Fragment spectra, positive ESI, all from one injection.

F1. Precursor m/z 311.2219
71.049 = 486 <C4H7O+>, 81.070 = 519 <C6H9+>, 93.070 = 672 <C7H9+>, 95.086 = 596 <C7H11+>
99.044 = 724 <C5H7O2+>, 105.070 = 486 <C8H9+>, 107.086 = 945 <C8H11+>, 109.101 = 576 <C8H13+>
111.081 = 457 <C7H11O+>, 119.086 = 431 <C9H11+>, 121.101 = 512 <C9H13+>, 123.081 = 580 <C8H11O+>
125.096 = 999 <C8H13O+>, 127.112 = 520 <C8H15O+>, 133.102 = 543 <C10H13+>, 147.117 = 597 <C11H15+>
155.107 = 513 <C9H15O2+>, 275.201 = 711 <C18H27O2+ (loss of 2 H2O)>
Ion formula C18H31O4+; adduct and structure open. RT = 3.3 min

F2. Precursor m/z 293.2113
71.049 = 474 <C4H7O+>, 93.070 = 481 <C7H9+>, 95.086 = 484 <C7H11+>, 99.044 = 363 <C5H7O2+>
105.070 = 648 <C8H9+>, 107.086 = 999 <C8H11+>, 119.086 = 425 <C9H11+>, 123.081 = 679 <C8H11O+>
125.096 = 799 <C8H13O+>, 127.112 = 871 <C8H15O+>, 133.102 = 380 <C10H13+>, 149.096 = 409 <C10H13O+>
151.112 = 370 <C10H15O+>, 155.107 = 482 <C9H15O2+>, 175.148 = 532 <C13H19+>, 189.128 = 428 <C13H17O+>
193.159 = 677 <C13H21O+>, 275.200 = 363 <C18H27O2+ (loss of H2O)>
Ion formula C18H29O3+; adduct and structure open. RT = 3.5 min

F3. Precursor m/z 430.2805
81.070 = 425 <C6H9+>, 85.065 = 453 <C5H9O+>, 93.070 = 523 <C7H9+>, 95.049 = 440 <C6H7O+>
95.086 = 605 <C7H11+>, 99.044 = 999 <C5H7O2+>, 107.086 = 688 <C8H11+>, 109.065 = 790 <C7H9O+>
119.086 = 464 <C9H11+>, 121.101 = 457 <C9H13+>, 125.096 = 996 <C8H13O+>, 127.112 = 635 <C8H15O+>
133.102 = 444 <C10H13+>, 143.107 = 613 <C8H15O2+>, 147.117 = 459 <C11H15+>, 155.107 = 573 <C9H15O2+>
165.091 = 559 <C10H13O2+>, 209.118 = 580 <C12H17O3+>
Ion formula C22H40NO7+; adduct and structure open. RT = 3.5 min

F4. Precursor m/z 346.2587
105.070 = 245 <C8H9+>, 107.086 = 384 <C8H11+>, 109.101 = 291 <C8H13+>, 123.081 = 231 <C8H11O+>
125.096 = 312 <C8H13O+>, 127.112 = 536 <C8H15O+>, 133.102 = 192 <C10H13+>, 151.112 = 197 <C10H15O+>
155.107 = 379 <C9H15O2+>, 175.148 = 336 <C13H19+>, 189.128 = 227 <C13H17O+>, 193.159 = 724
211.170 = 999 <C13H23O2+>, 253.086 = 184, 275.201 = 444 <C18H27O2+ (loss of H9NO3)>, 293.211 = 570 <C18H29O3+ (loss of 2 H2O + NH3)>
311.222 = 968 <C18H31O4+ (loss of H2O + NH3)>, 312.225 = 215
C18H36NO5+; most likely C18H32O5 as [M+NH4]+. No structure assigned. RT = 3.5 min

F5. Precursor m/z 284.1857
81.070 = 65 <C6H9+>, 93.070 = 56 <C7H9+>, 95.086 = 83 <C7H11+>, 99.044 = 55 <C5H7O2+>
101.060 = 71 <C5H9O2+>, 107.086 = 66 <C8H11+>, 109.101 = 47 <C8H13+>, 121.101 = 49 <C9H13+>
123.081 = 67 <C8H11O+>, 125.060 = 66 <C7H9O2+>, 137.097 = 65 <C9H13O+>, 165.091 = 277 <C10H13O2+>
183.102 = 999 <C10H15O3+>, 184.105 = 112, 191.107 = 66 <C12H15O2+ (loss of C3H11NO2)>, 233.154 = 50
249.149 = 71 <C15H21O3+ (loss of H2O + NH3)>, 267.159 = 74 <C15H23O4+ (loss of NH3)>
Ion formula C15H26NO4+; adduct and structure open. RT = 3.6 min

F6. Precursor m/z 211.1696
71.049 = 228 <C4H7O+>, 81.070 = 186 <C6H9+>, 93.070 = 202 <C7H9+>, 95.086 = 211 <C7H11+>
99.044 = 769 <C5H7O2+>, 105.034 = 478, 105.070 = 127 <C8H9+>, 107.086 = 224 <C8H11+>
119.086 = 287, 123.117 = 120 <C9H15+ (loss of C4H8O2)>, 125.096 = 142 <C8H13O+ (loss of C5H10O)>, 133.102 = 459 <C10H13+ (loss of C3H10O2)>
135.117 = 999 <C10H15+ (loss of C3H8O2)>, 136.121 = 118, 141.091 = 159 <C8H13O2+ (loss of C5H10)>, 147.117 = 201 <C11H15+ (loss of C2H8O2)>
149.060 = 822, 175.148 = 538 <C13H19+ (loss of 2 H2O)>
C13H23O2+; most likely C13H22O2 as [M+H]+. No structure assigned. RT = 3.7 min

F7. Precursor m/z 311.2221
81.070 = 314 <C6H9+>, 83.086 = 313 <C6H11+>, 93.070 = 373 <C7H9+>, 95.086 = 360 <C7H11+>
107.049 = 691 <C7H7O+>, 107.086 = 628 <C8H11+>, 109.101 = 312 <C8H13+>, 111.081 = 306 <C7H11O+>
119.086 = 302 <C9H11+>, 121.101 = 302 <C9H13+>, 123.081 = 322 <C8H11O+>, 125.096 = 877 <C8H13O+>
127.112 = 313 <C8H15O+>, 149.060 = 999 <C9H9O2+>, 206.082 = 443, 275.201 = 550 <C18H27O2+ (loss of 2 H2O)>
293.211 = 376 <C18H29O3+ (loss of H2O)>, 294.206 = 318
Ion formula C18H31O4+; adduct and structure open. RT = 3.7 min

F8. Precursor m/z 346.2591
67.055 = 427 <C5H7+>, 81.070 = 587 <C6H9+>, 93.070 = 616 <C7H9+>, 95.086 = 569 <C7H11+>
105.070 = 341 <C8H9+>, 107.086 = 710 <C8H11+>, 109.101 = 551 <C8H13+>, 121.101 = 367 <C9H13+>
123.081 = 648 <C8H11O+>, 125.096 = 771 <C8H13O+>, 133.101 = 367 <C10H13+>, 153.091 = 491 <C9H13O2+>
155.107 = 439 <C9H15O2+>, 173.117 = 390 <C9H17O3+>, 243.149 = 773, 275.201 = 999 <C18H27O2+ (loss of H9NO3)>
293.212 = 549 <C18H29O3+ (loss of 2 H2O + NH3)>, 303.171 = 585
C18H36NO5+; most likely C18H32O5 as [M+NH4]+. No structure assigned. Likely class: Fatty Acyls. RT = 3.7 min

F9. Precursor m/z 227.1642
71.049 = 147 <C4H7O+>, 81.070 = 151 <C6H9+>, 95.086 = 190 <C7H11+>, 99.044 = 227 <C5H7O2+>
99.080 = 122 <C6H11O+>, 105.034 = 122 <C7H5O+>, 107.086 = 120 <C8H11+>, 109.065 = 132 <C7H9O+>
109.101 = 462 <C8H13+>, 121.101 = 181 <C9H13+>, 123.081 = 391 <C8H11O+>, 127.112 = 157 <C8H15O+>
133.101 = 174 <C10H13+ (loss of C3H10O3)>, 147.117 = 127 <C11H15+ (loss of C2H8O3)>, 149.060 = 434, 151.112 = 293 <C10H15O+ (loss of C3H8O2)>
209.154 = 999 <C13H21O2+ (loss of H2O)>, 210.157 = 155
C13H23O3+; most likely C13H22O3 as [M+H]+. No structure assigned. RT = 3.8 min

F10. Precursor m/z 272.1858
55.055 = 92 <C4H7+>, 67.055 = 96 <C5H7+>, 72.081 = 345, 81.070 = 77 <C6H9+>
93.070 = 116 <C7H9+>, 95.086 = 487 <C7H11+>, 109.101 = 209 <C8H13+>, 113.060 = 75 <C6H9O2+>
118.086 = 236, 119.086 = 220 <C9H11+>, 122.097 = 86, 137.096 = 244 <C9H13O+>
150.092 = 358, 155.107 = 999 <C9H15O2+>, 156.110 = 135, 163.075 = 135
229.126 = 75, 256.097 = 76
Tentative composition C14H26NO4+. RT = 3.9 min

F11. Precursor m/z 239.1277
57.034 = 46 <C3H5O+>, 59.050 = 896 <C3H7O+>, 60.053 = 31, 105.034 = 999 <C7H5O+>
106.037 = 78, 117.091 = 38, 123.044 = 30, 163.075 = 995 <C10H11O2+ (loss of C3H8O2)>
164.079 = 107
C13H19O4+; most likely C13H18O4 as [M+H]+. No structure assigned. Likely class: Benzene and substituted derivatives. RT = 3.9 min.
Possible structures for C13H18O4 [M+H]+ (probability): 1-(1-hydroxypropan-2-yloxy)propan-2-yl benzoate, CC(CO)OCC(C)OC(=O)c1ccccc1: 5%; 3-(3-hydroxypropoxy)propyl benzoate, O=C(OCCCOCCCO)c1ccccc1: 4%; 1-(2-hydroxypropoxy)propan-2-yl benzoate, CC(O)COCC(C)OC(=O)c1ccccc1: 3%; not listed: 88%

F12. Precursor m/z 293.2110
67.055 = 630 <C5H7+>, 81.070 = 625 <C6H9+>, 93.070 = 870 <C7H9+>, 95.086 = 931 <C7H11+>
99.044 = 999 <C5H7O2+>, 99.080 = 470 <C6H11O+>, 107.086 = 699 <C8H11+>, 109.101 = 585 <C8H13+>
119.086 = 564 <C9H11+>, 123.081 = 611 <C8H11O+>, 127.112 = 536 <C8H15O+>, 133.102 = 495 <C10H13+>
135.117 = 469 <C10H15+>, 137.096 = 473 <C9H13O+>, 149.096 = 518 <C10H13O+>, 151.112 = 848 <C10H15O+>
275.201 = 540 <C18H27O2+ (loss of H2O)>, 293.211 = 661 <C18H29O3+ precursor>
Ion formula C18H29O3+; adduct and structure open. RT = 3.9 min

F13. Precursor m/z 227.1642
67.055 = 274 <C5H7+>, 71.049 = 630 <C4H7O+>, 81.070 = 488 <C6H9+>, 83.086 = 321 <C6H11+>
93.070 = 344 <C7H9+>, 95.086 = 983 <C7H11+>, 99.044 = 657 <C5H7O2+>, 107.086 = 376 <C8H11+>
109.101 = 999 <C8H13+>, 123.081 = 592 <C8H11O+>, 133.102 = 443 <C10H13+ (loss of C3H10O3)>, 149.060 = 392
149.133 = 368 <C11H17+ (loss of C2H6O3)>, 151.112 = 393 <C10H15O+ (loss of C3H8O2)>, 167.143 = 471 <C11H19O+ (loss of C2H4O2)>, 175.148 = 438
182.154 = 288, 209.154 = 512 <C13H21O2+ (loss of H2O)>
C13H23O3+; most likely C13H22O3 as [M+H]+. No structure assigned. RT = 4.0 min

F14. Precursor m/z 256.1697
59.050 = 95 <C3H7O+>, 89.060 = 38, 105.034 = 85 <C7H5O+>, 163.075 = 191
164.079 = 35, 167.086 = 999 <C13H11+ (loss of C4H11NO)>, 168.089 = 158, 239.149 = 21
Ion formula C17H22NO+; adduct and structure open. Likely class: Benzene and substituted derivatives. RT = 4.0 min

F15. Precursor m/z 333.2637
67.055 = 434 <C5H7+>, 69.070 = 135 <C5H9+>, 81.070 = 672 <C6H9+>, 85.101 = 194 <C6H13+>
93.070 = 151 <C7H9+>, 95.086 = 620 <C7H11+>, 107.086 = 164 <C8H11+>, 109.101 = 277 <C8H13+>
113.096 = 231 <C7H13O+>, 121.102 = 187 <C9H13+>, 123.117 = 231 <C9H15+>, 133.102 = 129 <C10H13+>
135.117 = 158 <C10H15+>, 137.133 = 149 <C10H17+>, 149.133 = 166 <C11H17+>, 261.221 = 227 <C18H29O+ (loss of H8O4)>
279.232 = 999 <C18H31O2+ (loss of 3 H2O)>, 280.235 = 223
C18H37O5+; most likely C18H36O5 as [M+H]+. No structure assigned. Likely class: Fatty Acyls. RT = 4.0 min.
Possible structures for C18H36O5 [M+H]+ (probability): CCCCCC(O)C(O)CC(O)CCCCCCCCC(=O)O (in silico): 5%; 9,10,13-trihydroxystearic acid, CCCCCC(O)CCC(O)C(O)CCCCCCCC(=O)O: 4%; 9,12,13-trihydroxyoctadecanoic acid, CCCCCC(O)C(O)CCC(O)CCCCCCCC(=O)O (in silico): 3%; not listed: 88%

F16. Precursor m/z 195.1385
67.055 = 582 <C5H7+>, 69.070 = 242 <C5H9+>, 79.054 = 304 <C6H7+>, 81.034 = 191 <C5H5O+>
81.070 = 999 <C6H9+>, 89.060 = 423, 91.054 = 215 <C7H7+>, 93.070 = 659 <C7H9+>
95.086 = 387 <C7H11+>, 107.086 = 408 <C8H11+ (loss of C4H8O2)>, 117.070 = 178 <C9H9+ (loss of C3H10O2)>, 121.101 = 249 <C9H13+ (loss of C3H6O2)>
131.086 = 194 <C10H11+ (loss of C2H8O2)>, 133.102 = 315 <C10H13+ (loss of C2H6O2)>, 135.117 = 363 <C10H15+ (loss of C2H4O2)>, 149.133 = 315 <C11H17+ (loss of CH2O2)>
159.117 = 269 <C12H15+ (loss of 2 H2O)>, 195.139 = 279 <C12H19O2+ precursor>
Ion formula C12H19O2+; adduct and structure open. RT = 4.0 min

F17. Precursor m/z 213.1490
67.055 = 648 <C5H7+>, 69.070 = 209 <C5H9+>, 79.054 = 246 <C6H7+>, 81.070 = 999 <C6H9+>
83.086 = 269 <C6H11+>, 91.054 = 185 <C7H7+>, 93.070 = 656 <C7H9+>, 95.086 = 424 <C7H11+>
97.065 = 178 <C6H9O+>, 107.086 = 414 <C8H11+>, 111.081 = 143 <C7H11O+>, 117.070 = 166 <C9H9+ (loss of C3H12O3)>
121.101 = 228 <C9H13+ (loss of C3H8O3)>, 133.102 = 271 <C10H13+ (loss of C2H8O3)>, 135.117 = 317 <C10H15+ (loss of C2H6O3)>, 149.133 = 523 <C11H17+ (loss of CH2O2 + H2O)>
159.117 = 279 <C12H15+ (loss of 3 H2O)>, 195.138 = 232 <C12H19O2+ (loss of H2O)>
Ion formula C12H21O3+; adduct and structure open. RT = 4.1 min

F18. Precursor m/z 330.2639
67.055 = 208 <C5H7+>, 81.070 = 400 <C6H9+>, 93.070 = 288 <C7H9+>, 95.086 = 401 <C7H11+>
97.101 = 249 <C7H13+>, 109.101 = 208 <C8H13+>, 113.096 = 224 <C7H13O+>, 121.101 = 349 <C9H13+>
125.096 = 213 <C8H13O+>, 127.076 = 452 <C7H11O2+>, 135.117 = 200 <C10H15+>, 139.112 = 256 <C9H15O+>
147.117 = 215 <C11H15+>, 149.060 = 256 <C9H9O2+>, 171.102 = 213 <C9H15O3+>, 189.112 = 476 <C9H17O4+>
277.216 = 999 <C18H29O2+ (loss of 2 H2O + NH3)>, 295.227 = 954 <C18H31O3+ (loss of H2O + NH3)>
Ion formula C18H36NO4+; adduct and structure open. RT = 4.1 min

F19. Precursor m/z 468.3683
81.070 = 452 <C6H9+>, 93.070 = 189 <C7H9+>, 95.086 = 272 <C7H11+>, 109.101 = 520 <C8H13+>
121.101 = 300 <C9H13+>, 145.102 = 448 <C11H13+>, 159.117 = 230 <C12H15+>, 169.101 = 220 <C13H13+>
171.117 = 322 <C13H15+>, 251.180 = 258 <C19H23+>, 253.195 = 319 <C19H25+>, 297.221 = 370
361.290 = 267, 379.300 = 999 <C27H39O+ (loss of H11NO4)>, 380.303 = 296, 397.310 = 728 <C27H41O2+ (loss of H9NO3)>
398.314 = 204, 415.320 = 352 <C27H43O3+ (loss of 2 H2O + NH3)>
C27H50NO5+; most likely C27H46O5 as [M+NH4]+. No structure assigned. Likely class: Steroids and steroid derivatives. RT = 4.1 min

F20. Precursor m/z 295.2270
67.055 = 516 <C5H7+>, 69.070 = 310 <C5H9+>, 71.086 = 501 <C5H11+>, 81.070 = 626 <C6H9+>
93.070 = 491 <C7H9+>, 95.086 = 581 <C7H11+>, 99.081 = 336 <C6H11O+>, 107.086 = 428 <C8H11+>
109.101 = 325 <C8H13+>, 111.081 = 383 <C7H11O+>, 121.101 = 371 <C9H13+>, 125.096 = 315 <C8H13O+>
133.101 = 419 <C10H13+>, 135.117 = 338 <C10H15+>, 147.117 = 337 <C11H15+>, 151.112 = 347 <C10H15O+>
277.216 = 999 <C18H29O2+ (loss of H2O)>, 295.227 = 598 <C18H31O3+ precursor>
Ion formula C18H31O3+; adduct and structure open. RT = 4.1 min

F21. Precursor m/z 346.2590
67.055 = 310 <C5H7+>, 81.070 = 262 <C6H9+>, 83.086 = 129 <C6H11+>, 93.070 = 145 <C7H9+>
95.086 = 246 <C7H11+>, 109.101 = 654 <C8H13+>, 119.086 = 146 <C9H11+>, 123.081 = 178 <C8H11O+>
125.096 = 151 <C8H13O+>, 137.097 = 133 <C9H13O+>, 155.107 = 851 <C9H15O2+>, 157.122 = 164 <C9H17O2+>
173.117 = 999 <C9H17O3+>, 211.133 = 184, 275.201 = 146 <C18H27O2+ (loss of H9NO3)>, 277.216 = 147
293.211 = 225 <C18H29O3+ (loss of 2 H2O + NH3)>, 295.227 = 132
C18H36NO5+; most likely C18H32O5 as [M+NH4]+. No structure assigned. RT = 4.2 min

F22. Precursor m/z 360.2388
81.070 = 617 <C6H9+>, 95.086 = 586 <C7H11+>, 107.086 = 494 <C8H11+>, 109.101 = 427 <C8H13+>
119.086 = 361 <C9H11+>, 125.096 = 512 <C8H13O+>, 133.102 = 387 <C10H13+>, 135.117 = 344 <C10H15+>
137.096 = 403 <C9H13O+>, 149.060 = 639 <C9H9O2+>, 155.107 = 467 <C9H15O2+>, 179.071 = 916 <C10H11O3+>
191.107 = 360 <C12H15O2+>, 271.169 = 473 <C18H23O2+ (loss of H11NO4)>, 289.180 = 835 <C18H25O3+ (loss of H9NO3)>, 291.196 = 792
307.190 = 999 <C18H27O4+ (loss of 2 H2O + NH3)>, 309.206 = 405
C18H34NO6+; most likely C18H30O6 as [M+NH4]+. No structure assigned. RT = 4.2 min

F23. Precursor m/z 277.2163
67.055 = 492 <C5H7+>, 81.070 = 999 <C6H9+>, 93.070 = 621 <C7H9+>, 95.086 = 785 <C7H11+>
105.070 = 270 <C8H9+>, 107.086 = 592 <C8H11+>, 109.101 = 648 <C8H13+>, 119.086 = 336 <C9H11+>
121.101 = 451 <C9H13+>, 127.112 = 336 <C8H15O+>, 133.102 = 467 <C10H13+>, 135.117 = 569 <C10H15+>
145.102 = 547 <C11H13+>, 147.117 = 320 <C11H15+>, 149.133 = 273 <C11H17+>, 173.133 = 269 <C13H17+>
219.057 = 820, 277.216 = 797 <C18H29O2+ precursor>
Ion formula C18H29O2+; adduct and structure open. RT = 4.2 min

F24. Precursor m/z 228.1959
55.055 = 207 <C4H7+>, 67.055 = 256 <C5H7+>, 69.070 = 241 <C5H9+>, 81.070 = 460 <C6H9+>
83.086 = 377 <C6H11+>, 93.070 = 153 <C7H9+>, 95.086 = 999 <C7H11+>, 97.065 = 110 <C6H9O+>
97.101 = 281 <C7H13+>, 109.101 = 716 <C8H13+>, 111.081 = 102 <C7H11O+>, 119.086 = 202 <C9H11+>
133.101 = 245 <C10H13+ (loss of C3H13NO2)>, 147.117 = 141 <C11H15+ (loss of C2H11NO2)>, 149.060 = 154, 175.148 = 668 <C13H19+ (loss of 2 H2O + NH3)>
193.159 = 202 <C13H21O+ (loss of H2O + NH3)>, 228.196 = 120 <C13H26NO2+ precursor>
Ion formula C13H26NO2+; adduct and structure open. Likely class: Fatty Acyls. RT = 4.3 min

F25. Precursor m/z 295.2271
67.055 = 443 <C5H7+>, 69.070 = 369 <C5H9+>, 81.070 = 672 <C6H9+>, 93.070 = 407 <C7H9+>
95.086 = 807 <C7H11+>, 97.101 = 260 <C7H13+>, 99.080 = 313 <C6H11O+>, 107.086 = 613 <C8H11+>
109.101 = 484 <C8H13+>, 119.086 = 239 <C9H11+>, 121.101 = 826 <C9H13+>, 123.081 = 284 <C8H11O+>
133.102 = 293 <C10H13+>, 135.117 = 517 <C10H15+>, 149.133 = 243 <C11H17+>, 163.075 = 241
177.164 = 999 <C13H21+>, 277.216 = 583 <C18H29O2+ (loss of H2O)>
Ion formula C18H31O3+; adduct and structure open. RT = 4.3 min

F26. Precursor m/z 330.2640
69.070 = 171 <C5H9+>, 81.070 = 259 <C6H9+>, 93.070 = 152 <C7H9+>, 95.086 = 337 <C7H11+>
107.086 = 206 <C8H11+>, 113.060 = 229 <C6H9O2+>, 121.029 = 191 <C7H5O2+>, 121.101 = 386 <C9H13+>
125.096 = 187 <C8H13O+>, 135.117 = 162 <C10H15+>, 143.107 = 151 <C8H15O2+>, 149.060 = 603 <C9H9O2+>
149.133 = 170 <C11H17+>, 165.055 = 538, 177.164 = 999 <C13H21+>, 178.167 = 130
277.216 = 376 <C18H29O2+ (loss of 2 H2O + NH3)>, 295.227 = 195 <C18H31O3+ (loss of H2O + NH3)>
C18H36NO4+; most likely C18H32O4 as [M+NH4]+. No structure assigned. RT = 4.3 min

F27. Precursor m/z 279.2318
57.070 = 89 <C4H9+>, 67.055 = 615 <C5H7+>, 69.070 = 111 <C5H9+>, 81.070 = 999 <C6H9+>
83.086 = 105 <C6H11+>, 93.070 = 125 <C7H9+>, 95.086 = 862 <C7H11+>, 107.086 = 148 <C8H11+>
109.101 = 377 <C8H13+>, 121.101 = 178 <C9H13+>, 123.117 = 314 <C9H15+>, 131.086 = 86 <C10H11+>
135.117 = 109 <C10H15+>, 137.133 = 186 <C10H17+>, 149.133 = 99 <C11H17+>, 173.133 = 112
261.222 = 86 <C18H29O+ (loss of H2O)>, 279.232 = 417 <C18H31O2+ precursor>
Ion formula C18H31O2+; adduct and structure open. RT = 4.4 min

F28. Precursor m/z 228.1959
55.055 = 204 <C4H7+>, 57.070 = 137 <C4H9+>, 67.055 = 375 <C5H7+>, 69.070 = 318 <C5H9+>
81.070 = 474 <C6H9+>, 83.086 = 433 <C6H11+>, 89.023 = 332, 93.070 = 173 <C7H9+>
95.086 = 999 <C7H11+>, 97.101 = 274 <C7H13+>, 107.086 = 187 <C8H11+>, 109.101 = 907 <C8H13+>
119.086 = 207 <C9H11+>, 133.102 = 284 <C10H13+ (loss of C3H13NO2)>, 147.117 = 263 <C11H15+ (loss of C2H11NO2)>, 149.060 = 263
175.148 = 624 <C13H19+ (loss of 2 H2O + NH3)>, 193.160 = 258 <C13H21O+ (loss of H2O + NH3)>
Ion formula C13H26NO2+; adduct and structure open. Likely class: Fatty Acyls. RT = 4.5 min

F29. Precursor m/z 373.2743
81.070 = 424 <C6H9+>, 93.070 = 400 <C7H9+>, 95.086 = 417 <C7H11+>, 107.086 = 520 <C8H11+>
109.101 = 311 <C8H13+>, 119.086 = 320 <C9H11+>, 121.101 = 476 <C9H13+>, 133.102 = 221 <C10H13+>
135.117 = 255 <C10H15+>, 147.117 = 274 <C11H15+>, 149.133 = 210 <C11H17+>, 159.117 = 280 <C12H15+>
161.133 = 362 <C12H17+>, 293.211 = 387, 339.268 = 259, 355.264 = 999 <C24H35O2+ (loss of H2O)>
356.268 = 373, 356.294 = 312
Level 3: related to the [M+H-H2O]+ ion of a known compound, CCOC(=O)CCC(C)C1CCC2C3CCC4CC(O)CCC4(C)C3CC(O)C12C, with -C2H6 (-30.0470 Da). That gives C24H37O3+. The link is tentative. RT = 4.5 min

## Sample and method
Sample origin: Homo sapiens
Mass spectrometer: Q Exactive
Study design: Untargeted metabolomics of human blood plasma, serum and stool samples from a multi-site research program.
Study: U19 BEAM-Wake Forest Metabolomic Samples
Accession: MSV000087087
